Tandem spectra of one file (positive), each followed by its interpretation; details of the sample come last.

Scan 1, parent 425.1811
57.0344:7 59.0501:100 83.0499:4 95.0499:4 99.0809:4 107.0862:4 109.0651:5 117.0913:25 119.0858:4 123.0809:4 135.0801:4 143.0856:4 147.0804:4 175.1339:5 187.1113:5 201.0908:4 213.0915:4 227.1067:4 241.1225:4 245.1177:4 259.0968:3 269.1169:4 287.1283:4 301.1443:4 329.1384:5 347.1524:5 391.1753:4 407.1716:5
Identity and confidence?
Likely formula C21H28O9 ([M+H]+, ion C21H29O9+). Observed at 420 s.
Annotated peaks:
- 407.1716 C21H27O8+ loss of H2O
- 329.1384 C19H21O5+ loss of C2H8O4
- 301.1443 C18H21O4+
- 287.1283 C17H19O4+
- 245.1177 C15H17O3+
- 175.1339 C9H19O3+
- 135.0801 C9H11O+
- 117.0913 C6H13O2+
- 109.0651 C7H9O+
- 95.0499 C6H7O+
- 83.0499 C5H7O+
- 59.0501 C3H7O+
- 57.0344 C3H5O+

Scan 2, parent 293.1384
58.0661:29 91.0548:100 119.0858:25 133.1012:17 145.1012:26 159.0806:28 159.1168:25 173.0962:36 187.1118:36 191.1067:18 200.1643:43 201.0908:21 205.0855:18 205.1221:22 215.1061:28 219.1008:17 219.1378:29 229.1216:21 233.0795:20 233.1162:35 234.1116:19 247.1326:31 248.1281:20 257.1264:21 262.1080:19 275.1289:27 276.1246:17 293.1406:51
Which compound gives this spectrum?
The ion is C16H21O5+. Observed at 380 s.
Annotated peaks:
- 293.1406 C16H21O5+ (precursor)
- 275.1289 C16H19O4+ loss of H2O
- 219.1378 C14H19O2+ loss of C2H2O3
- 205.1221 C13H17O2+ loss of C3H4O3
- 201.0908 C13H13O2+ loss of C3H8O3
- 191.1067 C12H15O2+
- 187.1118 C13H15O+
- 173.0962 C12H13O+
- 159.1168 C12H15+
- 159.0806 C11H11O+
- 145.1012 C11H13+
- 119.0858 C9H11+
- 91.0548 C7H7+

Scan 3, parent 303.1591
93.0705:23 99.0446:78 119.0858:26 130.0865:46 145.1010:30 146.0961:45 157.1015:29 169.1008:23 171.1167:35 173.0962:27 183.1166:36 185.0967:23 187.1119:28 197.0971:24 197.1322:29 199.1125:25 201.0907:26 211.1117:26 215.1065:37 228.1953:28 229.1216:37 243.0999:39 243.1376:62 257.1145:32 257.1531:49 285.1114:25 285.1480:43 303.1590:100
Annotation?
The ion is C18H23O4+. Observed at 414 s.
Annotated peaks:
- 303.1590 C18H23O4+ (precursor)
- 215.1065 C14H15O2+ loss of C4H8O2
- 211.1117 C15H15O+ loss of C3H8O3
- 201.0907 C13H13O2+
- 199.1125 C14H15O+
- 197.1322 C15H17+
- 197.0971 C14H13O+
- 187.1119 C13H15O+
- 185.0967 C13H13O+
- 183.1166 C14H15+
- 173.0962 C12H13O+
- 171.1167 C13H15+
- 169.1008 C13H13+
- 157.1015 C12H13+
- 145.1010 C11H13+
- 119.0858 C9H11+
- 99.0446 C5H7O2+
- 93.0705 C7H9+

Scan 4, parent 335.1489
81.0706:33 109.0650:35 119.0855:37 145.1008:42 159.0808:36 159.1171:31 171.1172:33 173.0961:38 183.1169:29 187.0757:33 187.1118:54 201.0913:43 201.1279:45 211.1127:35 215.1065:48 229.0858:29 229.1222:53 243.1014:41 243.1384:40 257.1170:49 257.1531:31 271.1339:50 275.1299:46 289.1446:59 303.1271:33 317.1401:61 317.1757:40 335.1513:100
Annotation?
The ion is C18H23O6+. Observed at 412 s.
Annotated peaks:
- 335.1513 C18H23O6+ (precursor)
- 317.1401 C18H21O5+ loss of H2O
- 289.1446 C17H21O4+ loss of CH2O2
- 271.1339 C17H19O3+ loss of CH2O2 + H2O
- 243.1384 C16H19O2+ loss of C2H4O4
- 243.1014 C15H15O3+ loss of C3H8O3
- 229.1222 C15H17O2+
- 229.0858 C14H13O3+
- 215.1065 C14H15O2+
- 211.1127 C15H15O+
- 201.1279 C14H17O+
- 201.0913 C13H13O2+
- 187.1118 C13H15O+
- 187.0757 C12H11O2+
- 183.1169 C14H15+
- 173.0961 C12H13O+
- 171.1172 C13H15+
- 159.1171 C12H15+
- 159.0808 C11H11O+
- 145.1008 C11H13+
- 119.0855 C9H11+
- 109.0650 C7H9O+
- 81.0706 C6H9+

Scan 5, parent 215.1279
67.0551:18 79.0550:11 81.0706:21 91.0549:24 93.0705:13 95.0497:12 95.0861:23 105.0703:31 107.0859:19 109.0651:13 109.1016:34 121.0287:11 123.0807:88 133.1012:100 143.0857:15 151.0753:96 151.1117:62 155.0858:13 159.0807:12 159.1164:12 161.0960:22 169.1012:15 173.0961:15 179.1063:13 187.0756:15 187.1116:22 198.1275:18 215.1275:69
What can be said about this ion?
Likely formula C11H18O4 ([M+H]+, ion C11H19O4+). Observed at 400 s.
Annotated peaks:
- 215.1275 C11H19O4+ (precursor)
- 179.1063 C11H15O2+ loss of 2 H2O
- 161.0960 C11H13O+ loss of 3 H2O
- 151.1117 C10H15O+ loss of CH2O2 + H2O
- 151.0753 C9H11O2+ loss of C2H8O2
- 143.0857 C11H11+ loss of H8O4
- 109.1016 C8H13+
- 109.0651 C7H9O+
- 107.0859 C8H11+
- 105.0703 C8H9+
- 95.0861 C7H11+
- 95.0497 C6H7O+
- 93.0705 C7H9+
- 91.0549 C7H7+
- 81.0706 C6H9+
- 79.0550 C6H7+
- 67.0551 C5H7+

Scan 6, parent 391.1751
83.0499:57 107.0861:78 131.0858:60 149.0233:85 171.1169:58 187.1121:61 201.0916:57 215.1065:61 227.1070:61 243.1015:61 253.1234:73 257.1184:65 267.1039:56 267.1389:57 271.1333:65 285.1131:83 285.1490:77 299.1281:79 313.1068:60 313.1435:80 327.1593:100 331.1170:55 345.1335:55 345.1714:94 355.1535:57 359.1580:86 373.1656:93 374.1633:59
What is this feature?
Not annotated. Observed at 385 s.

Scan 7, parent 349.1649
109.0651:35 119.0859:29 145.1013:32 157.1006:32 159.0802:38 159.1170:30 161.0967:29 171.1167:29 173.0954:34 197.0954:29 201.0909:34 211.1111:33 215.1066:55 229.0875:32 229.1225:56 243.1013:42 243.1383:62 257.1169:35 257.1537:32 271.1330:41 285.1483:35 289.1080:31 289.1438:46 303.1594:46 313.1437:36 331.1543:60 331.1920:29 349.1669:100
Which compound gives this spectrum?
The ion is C19H25O6+. Observed at 425 s.
Annotated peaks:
- 349.1669 C19H25O6+ (precursor)
- 331.1543 C19H23O5+ loss of H2O
- 313.1437 C19H21O4+ loss of 2 H2O
- 303.1594 C18H23O4+ loss of CH2O2
- 289.1438 C17H21O4+ loss of C2H4O2
- 289.1080 C16H17O5+ loss of C3H8O
- 271.1330 C17H19O3+ loss of C2H6O3
- 257.1537 C17H21O2+ loss of C2H4O4
- 243.1383 C16H19O2+
- 229.1225 C15H17O2+
- 229.0875 C14H13O3+
- 215.1066 C14H15O2+
- 201.0909 C13H13O2+
- 171.1167 C13H15+
- 161.0967 C11H13O+
- 159.1170 C12H15+
- 159.0802 C11H11O+
- 145.1013 C11H13+
- 119.0859 C9H11+
- 109.0651 C7H9O+

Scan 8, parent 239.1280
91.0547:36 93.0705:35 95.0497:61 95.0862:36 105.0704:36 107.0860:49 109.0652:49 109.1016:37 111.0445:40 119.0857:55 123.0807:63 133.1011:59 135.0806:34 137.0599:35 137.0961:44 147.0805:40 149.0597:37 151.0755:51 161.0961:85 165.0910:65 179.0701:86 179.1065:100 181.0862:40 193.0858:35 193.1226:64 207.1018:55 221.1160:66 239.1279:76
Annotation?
The ion is C13H19O4+. Observed at 408 s.
Annotated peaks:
- 239.1279 C13H19O4+ (precursor)
- 207.1018 C12H15O3+ loss of CH4O
- 193.1226 C12H17O2+ loss of CH2O2
- 193.0858 C11H13O3+ loss of C2H6O
- 181.0862 C10H13O3+ loss of C3H6O
- 179.1065 C11H15O2+ loss of C2H4O2
- 179.0701 C10H11O3+ loss of C3H8O
- 165.0910 C10H13O2+ loss of C3H6O2
- 161.0961 C11H13O+ loss of C2H6O3
- 151.0755 C9H11O2+ loss of C4H8O2
- 149.0597 C9H9O2+ loss of C4H10O2
- 147.0805 C10H11O+ loss of C3H8O3
- 137.0961 C9H13O+
- 137.0599 C8H9O2+
- 135.0806 C9H11O+
- 119.0857 C9H11+
- 111.0445 C6H7O2+
- 109.1016 C8H13+
- 109.0652 C7H9O+
- 107.0860 C8H11+
- 105.0704 C8H9+
- 95.0862 C7H11+
- 95.0497 C6H7O+
- 93.0705 C7H9+
- 91.0547 C7H7+

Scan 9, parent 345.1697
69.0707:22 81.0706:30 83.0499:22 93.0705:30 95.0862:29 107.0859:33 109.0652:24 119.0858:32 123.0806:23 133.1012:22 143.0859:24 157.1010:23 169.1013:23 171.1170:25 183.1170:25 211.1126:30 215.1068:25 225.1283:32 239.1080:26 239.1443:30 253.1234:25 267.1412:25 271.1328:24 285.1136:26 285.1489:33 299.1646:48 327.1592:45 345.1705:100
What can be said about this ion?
The ion is C20H25O5+. Observed at 419 s.
Annotated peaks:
- 345.1705 C20H25O5+ (precursor)
- 327.1592 C20H23O4+ loss of H2O
- 299.1646 C19H23O3+ loss of CH2O2
- 285.1489 C18H21O3+ loss of C2H4O2
- 285.1136 C17H17O4+ loss of C3H8O
- 271.1328 C17H19O3+ loss of C3H6O2
- 253.1234 C17H17O2+ loss of C3H8O3
- 239.1443 C17H19O+
- 239.1080 C16H15O2+
- 225.1283 C16H17O+
- 215.1068 C14H15O2+
- 211.1126 C15H15O+
- 183.1170 C14H15+
- 171.1170 C13H15+
- 169.1013 C13H13+
- 157.1010 C12H13+
- 143.0859 C11H11+
- 119.0858 C9H11+
- 109.0652 C7H9O+
- 107.0859 C8H11+
- 95.0862 C7H11+
- 93.0705 C7H9+
- 83.0499 C5H7O+
- 81.0706 C6H9+
- 69.0707 C5H9+

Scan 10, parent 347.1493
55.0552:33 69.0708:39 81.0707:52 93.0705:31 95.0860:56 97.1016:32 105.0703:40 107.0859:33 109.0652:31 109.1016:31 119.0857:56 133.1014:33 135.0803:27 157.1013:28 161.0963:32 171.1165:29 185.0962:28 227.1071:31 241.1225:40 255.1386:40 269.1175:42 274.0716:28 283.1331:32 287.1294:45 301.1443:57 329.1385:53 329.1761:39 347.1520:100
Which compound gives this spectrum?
The ion is C19H23O6+. Observed at 382 s.
Annotated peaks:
- 347.1520 C19H23O6+ (precursor)
- 329.1385 C19H21O5+ loss of H2O
- 301.1443 C18H21O4+ loss of CH2O2
- 287.1294 C17H19O4+ loss of C2H4O2
- 283.1331 C18H19O3+ loss of CH2O2 + H2O
- 269.1175 C17H17O3+ loss of C2H6O3
- 255.1386 C17H19O2+ loss of C2H4O4
- 241.1225 C16H17O2+
- 227.1071 C15H15O2+
- 185.0962 C13H13O+
- 171.1165 C13H15+
- 161.0963 C11H13O+
- 157.1013 C12H13+
- 135.0803 C9H11O+
- 119.0857 C9H11+
- 109.1016 C8H13+
- 109.0652 C7H9O+
- 107.0859 C8H11+
- 105.0703 C8H9+
- 97.1016 C7H13+
- 95.0860 C7H11+
- 93.0705 C7H9+
- 81.0707 C6H9+
- 69.0708 C5H9+
- 55.0552 C4H7+

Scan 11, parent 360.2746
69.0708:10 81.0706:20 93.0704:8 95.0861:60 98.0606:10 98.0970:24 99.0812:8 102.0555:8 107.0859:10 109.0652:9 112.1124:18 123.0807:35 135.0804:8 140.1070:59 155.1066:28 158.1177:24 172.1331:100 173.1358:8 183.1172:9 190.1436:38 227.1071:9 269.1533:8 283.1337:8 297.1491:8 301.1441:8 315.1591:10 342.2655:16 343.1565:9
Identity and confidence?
Likely formula C19H37NO5 ([M+H]+, ion C19H38NO5+). Observed at 379 s.
Annotated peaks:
- 342.2655 C19H36NO4+ loss of H2O
- 190.1436 C9H20NO3+
- 183.1172 C14H15+
- 172.1331 C9H18NO2+
- 158.1177 C8H16NO2+
- 155.1066 C9H15O2+
- 140.1070 C8H14NO+
- 135.0804 C9H11O+
- 112.1124 C7H14N+
- 109.0652 C7H9O+
- 107.0859 C8H11+
- 102.0555 C4H8NO2+
- 99.0812 C6H11O+
- 98.0970 C6H12N+
- 98.0606 C5H8NO+
- 95.0861 C7H11+
- 93.0704 C7H9+
- 81.0706 C6H9+
- 69.0708 C5H9+

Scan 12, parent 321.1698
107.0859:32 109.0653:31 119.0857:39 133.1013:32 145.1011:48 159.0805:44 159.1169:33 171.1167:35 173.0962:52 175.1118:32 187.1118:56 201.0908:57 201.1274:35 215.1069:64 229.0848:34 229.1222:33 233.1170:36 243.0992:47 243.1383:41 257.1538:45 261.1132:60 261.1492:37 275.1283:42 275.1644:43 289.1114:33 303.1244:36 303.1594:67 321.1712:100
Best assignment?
The ion is C18H25O5+. Observed at 418 s.
Annotated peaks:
- 321.1712 C18H25O5+ (precursor)
- 303.1594 C18H23O4+ loss of H2O
- 275.1644 C17H23O3+ loss of CH2O2
- 275.1283 C16H19O4+ loss of C2H6O
- 261.1492 C16H21O3+ loss of C2H4O2
- 261.1132 C15H17O4+ loss of C3H8O
- 257.1538 C17H21O2+ loss of CH2O2 + H2O
- 243.1383 C16H19O2+ loss of C2H6O3
- 233.1170 C14H17O3+ loss of C4H8O2
- 229.1222 C15H17O2+ loss of C3H8O3
- 215.1069 C14H15O2+
- 201.1274 C14H17O+
- 201.0908 C13H13O2+
- 187.1118 C13H15O+
- 175.1118 C12H15O+
- 173.0962 C12H13O+
- 171.1167 C13H15+
- 159.1169 C12H15+
- 159.0805 C11H11O+
- 145.1011 C11H13+
- 119.0857 C9H11+
- 109.0653 C7H9O+
- 107.0859 C8H11+

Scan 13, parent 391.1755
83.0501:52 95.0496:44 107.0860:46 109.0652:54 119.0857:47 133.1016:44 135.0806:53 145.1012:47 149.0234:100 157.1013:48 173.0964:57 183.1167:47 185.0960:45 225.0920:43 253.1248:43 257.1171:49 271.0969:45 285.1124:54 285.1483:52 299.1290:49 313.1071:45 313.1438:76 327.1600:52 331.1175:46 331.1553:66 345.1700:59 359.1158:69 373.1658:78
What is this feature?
No annotation. Observed at 417 s.

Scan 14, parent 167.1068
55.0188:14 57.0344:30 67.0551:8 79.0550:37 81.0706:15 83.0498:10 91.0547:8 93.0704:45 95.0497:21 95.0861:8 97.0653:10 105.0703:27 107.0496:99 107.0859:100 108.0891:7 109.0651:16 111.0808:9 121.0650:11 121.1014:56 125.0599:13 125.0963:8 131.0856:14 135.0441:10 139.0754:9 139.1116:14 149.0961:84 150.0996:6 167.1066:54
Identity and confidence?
Likely formula C10H14O2 ([M+H]+, ion C10H15O2+). Observed at 421 s.
Annotated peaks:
- 167.1066 C10H15O2+ (precursor)
- 149.0961 C10H13O+ loss of H2O
- 139.1116 C9H15O+ loss of CO
- 139.0754 C8H11O2+ loss of C2H4
- 131.0856 C10H11+ loss of 2 H2O
- 125.0963 C8H13O+ loss of C2H2O
- 125.0599 C7H9O2+ loss of C3H6
- 121.0650 C8H9O+ loss of C2H6O
- 111.0808 C7H11O+ loss of C3H4O
- 109.0651 C7H9O+ loss of C3H6O
- 107.0859 C8H11+ loss of C2H4O2
- 107.0496 C7H7O+ loss of C3H8O
- 105.0703 C8H9+ loss of C2H6O2
- 97.0653 C6H9O+ loss of C4H6O
- 95.0861 C7H11+ loss of C3H4O2
- 95.0497 C6H7O+ loss of C4H8O
- 93.0704 C7H9+ loss of C3H6O2
- 91.0547 C7H7+ loss of C3H8O2
- 83.0498 C5H7O+ loss of C5H8O
- 81.0706 C6H9+ loss of C4H6O2
- 79.0550 C6H7+ loss of C4H8O2
- 67.0551 C5H7+
- 57.0344 C3H5O+
- 55.0188 C3H3O+

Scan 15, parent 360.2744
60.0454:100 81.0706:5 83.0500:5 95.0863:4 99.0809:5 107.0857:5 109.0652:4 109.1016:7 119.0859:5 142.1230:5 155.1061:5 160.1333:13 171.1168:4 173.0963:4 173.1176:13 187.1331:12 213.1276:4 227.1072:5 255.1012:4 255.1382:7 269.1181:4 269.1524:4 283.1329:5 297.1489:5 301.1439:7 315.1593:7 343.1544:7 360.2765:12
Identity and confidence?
Likely formula C19H37NO5 ([M+H]+, ion C19H38NO5+). Observed at 406 s.
Annotated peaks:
- 360.2765 C19H38NO5+ (precursor)
- 187.1331 C10H19O3+
- 173.1176 C9H17O3+
- 173.0963 C12H13O+
- 171.1168 C13H15+
- 160.1333 C8H18NO2+
- 155.1061 C9H15O2+
- 142.1230 C8H16NO+
- 119.0859 C9H11+
- 109.1016 C8H13+
- 109.0652 C7H9O+
- 107.0857 C8H11+
- 99.0809 C6H11O+
- 95.0863 C7H11+
- 83.0500 C5H7O+
- 81.0706 C6H9+
- 60.0454 C2H6NO+

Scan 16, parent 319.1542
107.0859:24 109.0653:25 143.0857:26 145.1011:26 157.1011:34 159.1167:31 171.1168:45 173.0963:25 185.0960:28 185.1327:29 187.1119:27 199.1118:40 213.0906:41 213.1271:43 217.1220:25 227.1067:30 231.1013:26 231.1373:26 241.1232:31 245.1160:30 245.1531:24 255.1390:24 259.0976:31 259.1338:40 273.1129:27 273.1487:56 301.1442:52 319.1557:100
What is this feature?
Likely formula C18H22O5 ([M+H]+, ion C18H23O5+). Observed at 406 s.
Annotated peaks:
- 319.1557 C18H23O5+ (precursor)
- 301.1442 C18H21O4+ loss of H2O
- 273.1487 C17H21O3+ loss of CH2O2
- 273.1129 C16H17O4+ loss of C2H6O
- 259.1338 C16H19O3+ loss of C2H4O2
- 259.0976 C15H15O4+ loss of C3H8O
- 255.1390 C17H19O2+ loss of CH2O2 + H2O
- 241.1232 C16H17O2+ loss of C2H6O3
- 231.1013 C14H15O3+ loss of C4H8O2
- 227.1067 C15H15O2+ loss of C3H8O3
- 217.1220 C14H17O2+
- 213.1271 C15H17O+
- 199.1118 C14H15O+
- 187.1119 C13H15O+
- 185.1327 C14H17+
- 185.0960 C13H13O+
- 173.0963 C12H13O+
- 171.1168 C13H15+
- 159.1167 C12H15+
- 157.1011 C12H13+
- 145.1011 C11H13+
- 143.0857 C11H11+
- 109.0653 C7H9O+
- 107.0859 C8H11+

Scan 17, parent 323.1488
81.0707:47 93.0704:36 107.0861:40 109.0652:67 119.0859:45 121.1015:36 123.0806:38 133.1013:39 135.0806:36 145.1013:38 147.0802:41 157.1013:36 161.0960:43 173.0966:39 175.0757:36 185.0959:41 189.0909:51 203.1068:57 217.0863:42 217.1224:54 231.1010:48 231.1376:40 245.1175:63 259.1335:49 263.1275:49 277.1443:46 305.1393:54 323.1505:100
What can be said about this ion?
Likely formula C17H22O6 ([M+H]+, ion C17H23O6+). Observed at 413 s.
Annotated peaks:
- 323.1505 C17H23O6+ (precursor)
- 305.1393 C17H21O5+ loss of H2O
- 277.1443 C16H21O4+ loss of CH2O2
- 259.1335 C16H19O3+ loss of CH2O2 + H2O
- 245.1175 C15H17O3+ loss of C2H6O3
- 217.1224 C14H17O2+
- 217.0863 C13H13O3+
- 203.1068 C13H15O2+
- 189.0909 C12H13O2+
- 185.0959 C13H13O+
- 175.0757 C11H11O2+
- 173.0966 C12H13O+
- 161.0960 C11H13O+
- 157.1013 C12H13+
- 147.0802 C10H11O+
- 145.1013 C11H13+
- 135.0806 C9H11O+
- 119.0859 C9H11+
- 109.0652 C7H9O+
- 107.0861 C8H11+
- 93.0704 C7H9+
- 81.0707 C6H9+

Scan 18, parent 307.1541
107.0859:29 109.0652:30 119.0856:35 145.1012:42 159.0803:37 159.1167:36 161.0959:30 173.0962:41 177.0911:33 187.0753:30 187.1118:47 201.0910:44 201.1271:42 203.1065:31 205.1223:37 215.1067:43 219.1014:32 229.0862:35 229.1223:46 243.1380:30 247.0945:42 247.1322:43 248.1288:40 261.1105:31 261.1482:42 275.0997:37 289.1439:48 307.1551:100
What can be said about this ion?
The ion is C17H23O5+. Observed at 409 s.
Annotated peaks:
- 307.1551 C17H23O5+ (precursor)
- 289.1439 C17H21O4+ loss of H2O
- 243.1380 C16H19O2+ loss of CH2O2 + H2O
- 229.1223 C15H17O2+ loss of C2H6O3
- 229.0862 C14H13O3+ loss of C3H10O2
- 219.1014 C13H15O3+ loss of C4H8O2
- 215.1067 C14H15O2+ loss of C3H8O3
- 205.1223 C13H17O2+
- 203.1065 C13H15O2+
- 201.1271 C14H17O+
- 201.0910 C13H13O2+
- 187.1118 C13H15O+
- 187.0753 C12H11O2+
- 177.0911 C11H13O2+
- 173.0962 C12H13O+
- 161.0959 C11H13O+
- 159.1167 C12H15+
- 159.0803 C11H11O+
- 145.1012 C11H13+
- 119.0856 C9H11+
- 109.0652 C7H9O+
- 107.0859 C8H11+

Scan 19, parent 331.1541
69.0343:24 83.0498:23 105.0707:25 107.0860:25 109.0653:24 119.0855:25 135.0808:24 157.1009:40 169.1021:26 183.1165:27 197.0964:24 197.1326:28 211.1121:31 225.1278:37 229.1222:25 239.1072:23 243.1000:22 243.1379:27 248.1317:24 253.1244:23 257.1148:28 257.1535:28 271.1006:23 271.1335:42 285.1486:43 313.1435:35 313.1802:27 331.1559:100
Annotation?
The ion is C19H23O5+. Observed at 402 s.
Annotated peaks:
- 331.1559 C19H23O5+ (precursor)
- 313.1435 C19H21O4+ loss of H2O
- 285.1486 C18H21O3+ loss of CH2O2
- 271.1335 C17H19O3+ loss of C2H4O2
- 257.1535 C17H21O2+ loss of C2H2O3
- 243.1379 C16H19O2+ loss of C3H4O3
- 239.1072 C16H15O2+ loss of C3H8O3
- 229.1222 C15H17O2+
- 225.1278 C16H17O+
- 211.1121 C15H15O+
- 197.1326 C15H17+
- 197.0964 C14H13O+
- 183.1165 C14H15+
- 169.1021 C13H13+
- 157.1009 C12H13+
- 135.0808 C9H11O+
- 119.0855 C9H11+
- 109.0653 C7H9O+
- 107.0860 C8H11+
- 105.0707 C8H9+
- 83.0498 C5H7O+
- 69.0343 C4H5O+

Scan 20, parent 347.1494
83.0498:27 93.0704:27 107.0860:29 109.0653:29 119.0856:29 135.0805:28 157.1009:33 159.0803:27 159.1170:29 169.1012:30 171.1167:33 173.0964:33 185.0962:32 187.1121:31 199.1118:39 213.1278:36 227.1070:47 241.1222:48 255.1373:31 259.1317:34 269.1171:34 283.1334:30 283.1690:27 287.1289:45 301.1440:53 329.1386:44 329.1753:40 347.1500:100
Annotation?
Likely formula C19H22O6 ([M+H]+, ion C19H23O6+). Observed at 402 s.
Annotated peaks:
- 347.1500 C19H23O6+ (precursor)
- 329.1386 C19H21O5+ loss of H2O
- 301.1440 C18H21O4+ loss of CH2O2
- 287.1289 C17H19O4+ loss of C2H4O2
- 283.1334 C18H19O3+ loss of CH2O2 + H2O
- 269.1171 C17H17O3+ loss of C2H6O3
- 241.1222 C16H17O2+
- 227.1070 C15H15O2+
- 213.1278 C15H17O+
- 199.1118 C14H15O+
- 187.1121 C13H15O+
- 185.0962 C13H13O+
- 173.0964 C12H13O+
- 171.1167 C13H15+
- 169.1012 C13H13+
- 159.1170 C12H15+
- 159.0803 C11H11O+
- 157.1009 C12H13+
- 135.0805 C9H11O+
- 119.0856 C9H11+
- 109.0653 C7H9O+
- 107.0860 C8H11+
- 93.0704 C7H9+
- 83.0498 C5H7O+

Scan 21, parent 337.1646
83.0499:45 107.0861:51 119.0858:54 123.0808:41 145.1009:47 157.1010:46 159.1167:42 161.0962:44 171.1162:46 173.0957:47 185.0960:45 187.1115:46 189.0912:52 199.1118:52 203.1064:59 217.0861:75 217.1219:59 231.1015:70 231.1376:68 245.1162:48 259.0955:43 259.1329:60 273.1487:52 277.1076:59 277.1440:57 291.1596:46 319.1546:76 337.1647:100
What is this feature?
The ion is C18H25O6+. Observed at 423 s.
Annotated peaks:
- 337.1647 C18H25O6+ (precursor)
- 319.1546 C18H23O5+ loss of H2O
- 291.1596 C17H23O4+ loss of CH2O2
- 277.1440 C16H21O4+ loss of C2H4O2
- 277.1076 C15H17O5+ loss of C3H8O
- 273.1487 C17H21O3+ loss of CH2O2 + H2O
- 259.1329 C16H19O3+ loss of C2H6O3
- 231.1015 C14H15O3+
- 217.0861 C13H13O3+
- 203.1064 C13H15O2+
- 199.1118 C14H15O+
- 189.0912 C12H13O2+
- 187.1115 C13H15O+
- 185.0960 C13H13O+
- 173.0957 C12H13O+
- 161.0962 C11H13O+
- 159.1167 C12H15+
- 157.1010 C12H13+
- 145.1009 C11H13+
- 119.0858 C9H11+
- 107.0861 C8H11+
- 83.0499 C5H7O+

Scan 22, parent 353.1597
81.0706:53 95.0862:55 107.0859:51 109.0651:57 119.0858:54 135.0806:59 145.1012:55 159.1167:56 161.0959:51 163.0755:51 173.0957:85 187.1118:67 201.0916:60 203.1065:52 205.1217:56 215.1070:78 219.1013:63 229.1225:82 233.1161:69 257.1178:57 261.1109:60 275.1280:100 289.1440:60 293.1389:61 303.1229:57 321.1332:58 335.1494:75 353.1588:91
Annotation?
Likely formula C18H24O7 ([M+H]+, ion C18H25O7+). Observed at 423 s.
Annotated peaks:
- 353.1588 C18H25O7+ (precursor)
- 335.1494 C18H23O6+ loss of H2O
- 321.1332 C17H21O6+ loss of CH4O
- 303.1229 C17H19O5+ loss of CH6O2
- 293.1389 C16H21O5+ loss of C2H4O2
- 289.1440 C17H21O4+ loss of CH2O2 + H2O
- 275.1280 C16H19O4+ loss of C2H6O3
- 257.1178 C16H17O3+ loss of C2H8O4
- 229.1225 C15H17O2+
- 219.1013 C13H15O3+
- 215.1070 C14H15O2+
- 203.1065 C13H15O2+
- 201.0916 C13H13O2+
- 187.1118 C13H15O+
- 173.0957 C12H13O+
- 163.0755 C10H11O2+
- 161.0959 C11H13O+
- 159.1167 C12H15+
- 145.1012 C11H13+
- 135.0806 C9H11O+
- 119.0858 C9H11+
- 109.0651 C7H9O+
- 107.0859 C8H11+
- 95.0862 C7H11+
- 81.0706 C6H9+

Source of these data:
Listed for the study as a whole: Synechococcus, environmental samples
Acquired on: Q Exactive
Method: Pos mode, MS2
Dataset: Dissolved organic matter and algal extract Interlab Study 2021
